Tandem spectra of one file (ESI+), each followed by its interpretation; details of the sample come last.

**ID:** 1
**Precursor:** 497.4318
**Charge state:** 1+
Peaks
81.070 = 183
95.086 = 1493 [C7H11+]
97.101 = 600 [C7H13+]
122.097 = 154
123.081 = 346
140.107 = 6064 [C8H14NO+]
141.091 = 214
142.123 = 253
158.118 = 9999 [C8H16NO2+]
159.102 = 206
186.149 = 412 [C10H20NO2+]
384.326 = 553 [C26H42NO+ (loss of C3H15NO3)]
402.337 = 1099 [C26H44NO2+ (loss of C3H13NO2)]
420.348 = 1492 [C26H46NO3+ (loss of C3H11NO)]
Assignment: Level 4: C29H57N2O4+. It comes off at 11.1 min.

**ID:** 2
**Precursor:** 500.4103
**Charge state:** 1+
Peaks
81.070 = 1326 [C6H9+]
94.065 = 9521 [C6H8N+]
95.049 = 3835 [C6H7O+]
95.086 = 2854 [C7H11+]
107.086 = 1341 [C8H11+]
109.101 = 1328 [C8H13+]
112.076 = 3349 [C6H10NO+]
121.101 = 1391 [C9H13+]
145.101 = 1806 [C11H13+]
185.133 = 2240 [C14H17+]
203.144 = 2917 [C14H19O+]
220.170 = 9999 [C14H22NO+]
221.154 = 1527 [C14H21O2+]
238.181 = 1404 [C14H24NO2+]
Assignment: The ion is C32H54NO3+. It comes off at 11.6 min.

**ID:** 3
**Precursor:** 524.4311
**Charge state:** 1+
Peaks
85.101 = 431 [C6H13+]
89.060 = 418
95.086 = 1804 [C7H11+]
97.102 = 984 [C7H13+]
107.086 = 467 [C8H11+]
112.076 = 948 [C6H10NO+]
112.113 = 431 [C7H14N+]
140.107 = 9999 [C8H14NO+]
167.107 = 2023 [C10H15O2+]
242.176 = 636 [C13H24NO3+]
260.186 = 3039 [C13H26NO4+]
308.853 = 427
335.306 = 408
424.352 = 507
Assignment: The ion is C31H58NO5+. It comes off at 11.8 min.

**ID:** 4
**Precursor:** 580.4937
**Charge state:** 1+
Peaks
89.060 = 626
109.101 = 1048 [C8H13+]
133.086 = 341
154.123 = 9999 [C9H16NO+]
181.122 = 478 [C11H17O2+]
227.278 = 352
239.149 = 616
282.279 = 359
286.823 = 327
316.250 = 2293
318.093 = 565
418.367 = 973 [C27H48NO2+ (loss of C8H18O3)]
462.395 = 904 [C29H52NO3+ (loss of C6H14O2)]
Assignment: Likely formula C35H65NO5 ([M+H]+, ion C35H66NO5+). It comes off at 12.9 min.
Structure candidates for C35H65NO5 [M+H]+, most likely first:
  CCCCCCCCC=CCCCCCCCC(=O)NCC1(CC(=O)OCCOCCOCCCC)CCCCC1 (in silico): 0.17
  none of these: 0.83

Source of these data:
Source given for the study: environmental samples
MS platform: Q Exactive
Study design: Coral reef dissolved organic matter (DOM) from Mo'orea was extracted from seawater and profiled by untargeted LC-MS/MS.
Setting: coral reef, Mo'orea
Material: seawater DOM (PPL extract)
Method: Q Exactive LC-MS/MS, PPL extract
Study: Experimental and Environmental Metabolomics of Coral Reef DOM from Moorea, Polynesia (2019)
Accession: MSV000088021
